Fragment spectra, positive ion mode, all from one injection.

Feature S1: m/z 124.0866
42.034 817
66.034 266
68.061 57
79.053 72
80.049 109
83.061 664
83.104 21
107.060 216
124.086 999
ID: The ion is C6H10N3+.
Annotated peaks: m/z 42.034 C2H4N+ (loss of C4H6N2) | m/z 66.034 C4H4N+ (loss of C2H6N2) | m/z 80.049 C5H6N+ (loss of CH4N2) | m/z 83.061 C4H7N2+ (loss of C2H3N) | m/z 107.060 C6H7N2+ (loss of NH3) | m/z 124.086 C6H10N3+ (precursor)

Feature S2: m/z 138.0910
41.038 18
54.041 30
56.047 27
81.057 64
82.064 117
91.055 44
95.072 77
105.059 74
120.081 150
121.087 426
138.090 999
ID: The ion is C8H12NO+.
Ranked candidates: 1-hydroxy-3,4,5-trimethylpyridin-1-ium, Cc1c[n+](O)cc(C)c1C as [M]+, p=0.12 | 2,4,5-trimethyl-1-oxidopyridin-1-ium, Cc1cc(C)[n+]([O-])cc1C as [M+H]+, p=0.05 | 2,4,6-Trimethylpyridine 1-oxide, Cc1cc(C)[n+]([O-])c(C)c1 as [M+H]+, p=0.04 | 1-hydroxy-2,3,6-trimethylpyridin-1-ium, Cc1ccc(C)[n+](O)c1C as [M]+, p=0.03 | something else, p=0.76
Annotated peaks: m/z 41.038 C3H5+ (loss of C5H7NO) | m/z 82.064 C5H8N+ (loss of C3H4O) | m/z 120.081 C8H10N+ (loss of H2O) | m/z 121.087 C8H11N+• | m/z 138.090 C8H12NO+ (precursor)

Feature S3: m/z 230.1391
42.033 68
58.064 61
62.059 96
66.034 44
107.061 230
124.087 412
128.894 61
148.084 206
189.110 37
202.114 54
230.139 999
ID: The ion is C12H16N5+. Class: Diazines.
Annotated peaks: m/z 42.033 C2H4N+ | m/z 66.034 C4H4N+ | m/z 107.061 C6H7N2+ | m/z 124.087 C6H10N3+ | m/z 230.139 C12H16N5+ (precursor)

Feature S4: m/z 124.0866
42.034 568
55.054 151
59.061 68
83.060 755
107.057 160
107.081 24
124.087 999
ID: The ion is C6H10N3+.
Annotated peaks: m/z 42.034 C2H4N+ (loss of C4H6N2) | m/z 55.054 C4H7+ (loss of C2H3N3) | m/z 59.061 C2H7N2+ (loss of C4H3N) | m/z 83.060 C4H7N2+ (loss of C2H3N) | m/z 124.087 C6H10N3+ (precursor)

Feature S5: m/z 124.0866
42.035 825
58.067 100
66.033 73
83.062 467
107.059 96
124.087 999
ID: The ion is C6H10N3+.
Annotated peaks: m/z 42.035 C2H4N+ (loss of C4H6N2) | m/z 66.033 C4H4N+ (loss of C2H6N2) | m/z 107.059 C6H7N2+ (loss of NH3) | m/z 124.087 C6H10N3+ (precursor)

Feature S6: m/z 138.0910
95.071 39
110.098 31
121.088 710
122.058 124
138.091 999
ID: Ion C8H12NO+, likely [M+H]+ of C8H11NO; structure open.
Annotated peaks: m/z 121.088 C8H11N+• | m/z 138.091 C8H12NO+ (precursor)

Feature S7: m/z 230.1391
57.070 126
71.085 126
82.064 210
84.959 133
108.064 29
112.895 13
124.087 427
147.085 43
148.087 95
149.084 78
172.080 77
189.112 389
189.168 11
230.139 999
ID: The ion is C12H16N5+. Class: Diazines.
Annotated peaks: m/z 57.070 C4H9+ | m/z 71.085 C5H11+ | m/z 82.064 C5H8N+ | m/z 124.087 C6H10N3+ | m/z 148.087 C8H10N3+ (loss of C4H6N2) | m/z 189.112 C10H13N4+ (loss of C2H3N) | m/z 230.139 C12H16N5+ (precursor)

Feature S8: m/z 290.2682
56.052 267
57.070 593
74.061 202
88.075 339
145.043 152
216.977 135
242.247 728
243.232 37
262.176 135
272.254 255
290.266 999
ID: The ion is C16H36NO3+. Class: Organonitrogen compounds.
Ranked candidates for C16H35NO3 [M+H]+: N,N-bis(2-hydroxyethyl)dodecan-1-amine oxide, CCCCCCCCCCCC[N+]([O-])(CCO)CCO, p=0.52 | something else, p=0.48
Annotated peaks: m/z 57.070 C4H9+ | m/z 74.061 C3H8NO+ | m/z 88.075 C4H10NO+ | m/z 242.247 C15H32NO+ (loss of CH4O2) | m/z 243.232 C15H31O2+ (loss of CH5NO) | m/z 290.266 C16H36NO3+ (precursor)

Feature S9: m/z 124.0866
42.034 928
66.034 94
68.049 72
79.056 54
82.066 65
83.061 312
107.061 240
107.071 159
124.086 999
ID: The ion is C6H10N3+.
Annotated peaks: m/z 42.034 C2H4N+ (loss of C4H6N2) | m/z 66.034 C4H4N+ (loss of C2H6N2) | m/z 68.049 C4H6N+ (loss of C2H4N2) | m/z 82.066 C5H8N+ (loss of CH2N2) | m/z 83.061 C4H7N2+ (loss of C2H3N) | m/z 107.061 C6H7N2+ (loss of NH3) | m/z 124.086 C6H10N3+ (precursor)

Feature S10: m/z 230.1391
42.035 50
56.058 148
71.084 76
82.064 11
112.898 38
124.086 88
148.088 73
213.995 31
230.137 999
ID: No confident match or formula.

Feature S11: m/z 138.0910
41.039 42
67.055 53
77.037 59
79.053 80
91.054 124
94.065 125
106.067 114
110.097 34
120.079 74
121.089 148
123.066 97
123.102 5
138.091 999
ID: The ion is C8H12NO+. Class: Pyridines and derivatives.
Ranked candidates: 1-hydroxy-3,4,5-trimethylpyridin-1-ium, Cc1c[n+](O)cc(C)c1C as [M]+, p=0.30 | 1-hydroxy-2,4,5-trimethylpyridin-1-ium, Cc1cc(C)[n+](O)cc1C as [M]+, p=0.13 | 1-hydroxy-2,3,4-trimethylpyridin-1-ium, Cc1cc[n+](O)c(C)c1C as [M]+, p=0.13 | N-(4,4-dimethylcyclohexa-2,5-dien-1-ylidene)hydroxylamine, CC1(C)C=CC(=NO)C=C1 as [M+H]+, p=0.04 | something else, p=0.40
Annotated peaks: m/z 41.039 C3H5+ (loss of C5H7NO) | m/z 67.055 C5H7+ (loss of C3H5NO) | m/z 79.053 C6H7+ (loss of C2H5NO) | m/z 91.054 C7H7+ (loss of CH5NO) | m/z 94.065 C6H8N+ (loss of C2H4O) | m/z 110.097 C7H12N+ (loss of CO) | m/z 121.089 C8H11N+• | m/z 138.091 C8H12NO+ (precursor)

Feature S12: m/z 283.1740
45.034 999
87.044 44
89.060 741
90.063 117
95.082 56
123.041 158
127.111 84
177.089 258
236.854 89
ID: C12H26O7, seen as [M+H]+; assigned to Hexaethylene glycol, OCCOCCOCCOCCOCCOCCO.
Ranked candidates for C12H26O7 [M+H]+: Hexaethylene glycol, OCCOCCOCCOCCOCCOCCO, p=0.93 | something else, p=0.07
Annotated peaks: m/z 45.034 C2H5O+ | m/z 87.044 C4H7O2+ | m/z 89.060 C4H9O2+ (*CCOCCO) | m/z 127.111 C8H15O+

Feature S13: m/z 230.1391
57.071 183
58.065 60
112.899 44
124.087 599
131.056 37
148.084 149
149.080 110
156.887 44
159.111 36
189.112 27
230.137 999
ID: No confident match or formula.

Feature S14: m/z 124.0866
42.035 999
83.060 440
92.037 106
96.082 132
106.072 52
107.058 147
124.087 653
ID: The ion is C6H10N3+.
Annotated peaks: m/z 42.035 C2H4N+ (loss of C4H6N2) | m/z 83.060 C4H7N2+ (loss of C2H3N) | m/z 92.037 C5H4N2+• | m/z 124.087 C6H10N3+ (precursor)

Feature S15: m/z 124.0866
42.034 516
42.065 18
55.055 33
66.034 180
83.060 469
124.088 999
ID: The ion is C6H10N3+.
Annotated peaks: m/z 42.034 C2H4N+ (loss of C4H6N2) | m/z 66.034 C4H4N+ (loss of C2H6N2) | m/z 83.060 C4H7N2+ (loss of C2H3N) | m/z 124.088 C6H10N3+ (precursor)

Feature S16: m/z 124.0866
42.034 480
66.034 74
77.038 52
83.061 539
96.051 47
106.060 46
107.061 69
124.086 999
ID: The ion is C6H10N3+.
Annotated peaks: m/z 42.034 C2H4N+ (loss of C4H6N2) | m/z 66.034 C4H4N+ (loss of C2H6N2) | m/z 83.061 C4H7N2+ (loss of C2H3N) | m/z 124.086 C6H10N3+ (precursor)

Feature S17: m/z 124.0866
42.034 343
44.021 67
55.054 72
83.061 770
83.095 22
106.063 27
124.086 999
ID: The ion is C6H10N3+.
Annotated peaks: m/z 42.034 C2H4N+ (loss of C4H6N2) | m/z 55.054 C4H7+ (loss of C2H3N3) | m/z 83.061 C4H7N2+ (loss of C2H3N) | m/z 124.086 C6H10N3+ (precursor)

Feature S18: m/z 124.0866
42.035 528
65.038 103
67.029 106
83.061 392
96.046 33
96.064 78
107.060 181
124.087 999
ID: The ion is C6H10N3+.
Annotated peaks: m/z 42.035 C2H4N+ (loss of C4H6N2) | m/z 65.038 C5H5+ (loss of CH5N3) | m/z 67.029 C3H3N2+ (loss of C3H7N) | m/z 83.061 C4H7N2+ (loss of C2H3N) | m/z 107.060 C6H7N2+ (loss of NH3) | m/z 124.087 C6H10N3+ (precursor)

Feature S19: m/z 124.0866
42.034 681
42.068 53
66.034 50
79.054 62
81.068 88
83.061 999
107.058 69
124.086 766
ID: The ion is C6H10N3+. Possibly an in-source product of S13.
Annotated peaks: m/z 42.034 C2H4N+ (loss of C4H6N2) | m/z 66.034 C4H4N+ (loss of C2H6N2) | m/z 83.061 C4H7N2+ (loss of C2H3N) | m/z 124.086 C6H10N3+ (precursor)

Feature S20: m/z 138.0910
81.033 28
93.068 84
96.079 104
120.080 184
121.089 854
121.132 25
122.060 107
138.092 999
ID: The ion is C8H12NO+.
Ranked candidates: 2,4,6-Trimethylpyridine 1-oxide, Cc1cc(C)[n+]([O-])c(C)c1 as [M+H]+, p=0.08 | 1-hydroxy-2,4,5-trimethylpyridin-1-ium, Cc1cc(C)[n+](O)cc1C as [M]+, p=0.04 | 1-hydroxy-2,3,6-trimethylpyridin-1-ium, Cc1ccc(C)[n+](O)c1C as [M]+, p=0.04 | something else, p=0.84
Annotated peaks: m/z 120.080 C8H10N+ (loss of H2O) | m/z 121.089 C8H11N+• | m/z 122.060 C7H8NO+ (loss of CH4) | m/z 138.092 C8H12NO+ (precursor)

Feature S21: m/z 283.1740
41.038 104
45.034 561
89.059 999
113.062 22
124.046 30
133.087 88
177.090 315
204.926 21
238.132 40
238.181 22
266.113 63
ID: C12H26O7, seen as [M+H]+; assigned to Hexaethylene glycol, OCCOCCOCCOCCOCCOCCO.
Ranked candidates for C12H26O7 [M+H]+: Hexaethylene glycol, OCCOCCOCCOCCOCCOCCO, p=0.94 | something else, p=0.06
Annotated peaks: m/z 41.038 C3H5+ | m/z 45.034 C2H5O+ | m/z 89.059 C4H9O2+ (*CCOCCO) | m/z 133.087 C6H13O3+ (*CCOCCOCCO)

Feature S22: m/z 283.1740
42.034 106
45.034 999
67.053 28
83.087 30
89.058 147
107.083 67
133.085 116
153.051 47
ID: C12H26O7, seen as [M+H]+; assigned to Hexaethylene glycol, OCCOCCOCCOCCOCCOCCO. Class: Organooxygen compounds.
Ranked candidates for C12H26O7 [M+H]+: Hexaethylene glycol, OCCOCCOCCOCCOCCOCCO, p=0.93 | something else, p=0.07
Annotated peaks: m/z 45.034 C2H5O+ | m/z 89.058 C4H9O2+ (*CCOCCO) | m/z 133.085 C6H13O3+ (*CCOCCOCCO)

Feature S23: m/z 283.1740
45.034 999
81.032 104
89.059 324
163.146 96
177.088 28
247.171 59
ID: C12H26O7, seen as [M+H]+; assigned to Hexaethylene glycol, OCCOCCOCCOCCOCCOCCO. Class: Organooxygen compounds.
Ranked candidates for C12H26O7 [M+H]+: Hexaethylene glycol, OCCOCCOCCOCCOCCOCCO, p=0.94 | something else, p=0.06
Annotated peaks: m/z 45.034 C2H5O+ | m/z 81.032 C5H5O+ | m/z 89.059 C4H9O2+ (*CCOCCO)

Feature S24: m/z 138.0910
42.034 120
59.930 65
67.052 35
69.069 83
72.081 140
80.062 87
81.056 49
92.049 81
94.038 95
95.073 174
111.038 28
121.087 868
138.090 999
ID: The ion is C8H12NO+.
Ranked candidates for C8H12NO [M]+: 1-hydroxy-2,4,6-trimethylpyridin-1-ium, Cc1cc(C)[n+](O)c(C)c1, p=0.15 | 1-hydroxy-2,3,4-trimethylpyridin-1-ium, Cc1cc[n+](O)c(C)c1C, p=0.10 | 1-hydroxy-2,4,5-trimethylpyridin-1-ium, Cc1cc(C)[n+](O)cc1C, p=0.10 | 1-hydroxy-2,3,6-trimethylpyridin-1-ium, Cc1ccc(C)[n+](O)c1C, p=0.08 | something else, p=0.57
Annotated peaks: m/z 42.034 C2H4N+ (loss of C6H8O) | m/z 69.069 C5H9+ (loss of C3H3NO) | m/z 72.081 C4H10N+ (loss of C4H2O) | m/z 92.049 C6H6N+ (loss of C2H6O) | m/z 121.087 C8H11N+• | m/z 138.090 C8H12NO+ (precursor)

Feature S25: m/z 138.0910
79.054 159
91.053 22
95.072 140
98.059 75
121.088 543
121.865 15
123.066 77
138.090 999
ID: The ion is C8H12NO+.
Ranked candidates for C8H12NO [M]+: 1-hydroxy-3,4,5-trimethylpyridin-1-ium, Cc1c[n+](O)cc(C)c1C, p=0.19 | 1-hydroxy-2,3,6-trimethylpyridin-1-ium, Cc1ccc(C)[n+](O)c1C, p=0.17 | 1-hydroxy-2,3,4-trimethylpyridin-1-ium, Cc1cc[n+](O)c(C)c1C, p=0.13 | 1-hydroxy-2,4,6-trimethylpyridin-1-ium, Cc1cc(C)[n+](O)c(C)c1, p=0.11 | 1-hydroxy-2,4,5-trimethylpyridin-1-ium, Cc1cc(C)[n+](O)cc1C, p=0.04 | something else, p=0.36
Annotated peaks: m/z 79.054 C6H7+ (loss of C2H5NO) | m/z 98.059 C5H8NO+ (loss of C3H4) | m/z 121.088 C8H11N+• | m/z 138.090 C8H12NO+ (precursor)

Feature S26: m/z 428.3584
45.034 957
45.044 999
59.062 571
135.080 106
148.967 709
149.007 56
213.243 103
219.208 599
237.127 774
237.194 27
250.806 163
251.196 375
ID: Unassigned.

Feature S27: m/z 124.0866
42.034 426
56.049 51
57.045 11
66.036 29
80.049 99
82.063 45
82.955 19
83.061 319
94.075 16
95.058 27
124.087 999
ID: The ion is C6H10N3+.
Annotated peaks: m/z 42.034 C2H4N+ (loss of C4H6N2) | m/z 56.049 C3H6N+ (loss of C3H4N2) | m/z 80.049 C5H6N+ (loss of CH4N2) | m/z 83.061 C4H7N2+ (loss of C2H3N) | m/z 124.087 C6H10N3+ (precursor)

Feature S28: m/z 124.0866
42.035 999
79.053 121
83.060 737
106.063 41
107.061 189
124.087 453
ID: The ion is C6H10N3+.
Annotated peaks: m/z 42.035 C2H4N+ (loss of C4H6N2) | m/z 83.060 C4H7N2+ (loss of C2H3N) | m/z 107.061 C6H7N2+ (loss of NH3) | m/z 124.087 C6H10N3+ (precursor)

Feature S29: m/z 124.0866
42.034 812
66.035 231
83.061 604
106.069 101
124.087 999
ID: The ion is C6H10N3+.
Annotated peaks: m/z 42.034 C2H4N+ (loss of C4H6N2) | m/z 66.035 C4H4N+ (loss of C2H6N2) | m/z 83.061 C4H7N2+ (loss of C2H3N) | m/z 124.087 C6H10N3+ (precursor)

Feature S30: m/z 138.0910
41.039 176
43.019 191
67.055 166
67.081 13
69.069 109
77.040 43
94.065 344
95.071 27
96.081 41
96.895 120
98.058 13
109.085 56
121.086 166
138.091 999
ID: Ion C8H12NO+, likely [M+H]+ of C8H11NO; structure open.
Annotated peaks: m/z 41.039 C3H5+ (loss of C5H7NO) | m/z 43.019 C2H3O+ (loss of C6H9N) | m/z 67.055 C5H7+ (loss of C3H5NO) | m/z 69.069 C5H9+ (loss of C3H3NO) | m/z 94.065 C6H8N+ (loss of C2H4O) | m/z 96.081 C6H10N+ (loss of C2H2O) | m/z 138.091 C8H12NO+ (precursor)

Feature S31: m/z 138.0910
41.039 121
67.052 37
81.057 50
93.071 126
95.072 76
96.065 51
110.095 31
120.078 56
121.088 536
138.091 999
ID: Ion C8H12NO+, likely [M+H]+ of C8H11NO; structure open.
Ranked candidates: 2,4,6-Trimethylpyridine 1-oxide, Cc1cc(C)[n+]([O-])c(C)c1 as [M+H]+, p=0.25 | 1-hydroxy-2,4,5-trimethylpyridin-1-ium, Cc1cc(C)[n+](O)cc1C as [M]+, p=0.13 | 1-hydroxy-2,3,6-trimethylpyridin-1-ium, Cc1ccc(C)[n+](O)c1C as [M]+, p=0.09 | 1-hydroxy-2,3,4-trimethylpyridin-1-ium, Cc1cc[n+](O)c(C)c1C as [M]+, p=0.07 | 2,3,5-trimethyl-1-oxidopyridin-1-ium, Cc1cc(C)c(C)[n+]([O-])c1 as [M+H]+, p=0.04 | something else, p=0.42
Annotated peaks: m/z 41.039 C3H5+ (loss of C5H7NO) | m/z 110.095 C7H12N+ (loss of CO) | m/z 121.088 C8H11N+• | m/z 138.091 C8H12NO+ (precursor)

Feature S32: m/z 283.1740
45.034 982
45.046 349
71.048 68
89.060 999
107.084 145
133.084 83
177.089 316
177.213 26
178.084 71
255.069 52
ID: C12H26O7, seen as [M+H]+; assigned to Hexaethylene glycol, OCCOCCOCCOCCOCCOCCO.
Ranked candidates for C12H26O7 [M+H]+: Hexaethylene glycol, OCCOCCOCCOCCOCCOCCO, p=0.93 | something else, p=0.07
Annotated peaks: m/z 45.034 C2H5O+ | m/z 71.048 C4H7O+ | m/z 89.060 C4H9O2+ (*CCOCCO) | m/z 107.084 C8H11+

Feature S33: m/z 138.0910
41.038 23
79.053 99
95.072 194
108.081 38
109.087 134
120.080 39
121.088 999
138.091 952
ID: Ion C8H12NO+, likely [M+H]+ of C8H11NO; structure open.
Ranked candidates: 2,4,6-Trimethylpyridine 1-oxide, Cc1cc(C)[n+]([O-])c(C)c1 as [M+H]+, p=0.25 | 1-hydroxy-2,4,5-trimethylpyridin-1-ium, Cc1cc(C)[n+](O)cc1C as [M]+, p=0.13 | 1-hydroxy-2,3,6-trimethylpyridin-1-ium, Cc1ccc(C)[n+](O)c1C as [M]+, p=0.09 | 1-hydroxy-2,3,4-trimethylpyridin-1-ium, Cc1cc[n+](O)c(C)c1C as [M]+, p=0.07 | 2,3,5-trimethyl-1-oxidopyridin-1-ium, Cc1cc(C)c(C)[n+]([O-])c1 as [M+H]+, p=0.04 | something else, p=0.42
Annotated peaks: m/z 121.088 C8H11N+• | m/z 138.091 C8H12NO+ (precursor)

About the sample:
Organism or sample type: Homo sapiens
Instrument: 6545 Q-TOF LC/MS
Data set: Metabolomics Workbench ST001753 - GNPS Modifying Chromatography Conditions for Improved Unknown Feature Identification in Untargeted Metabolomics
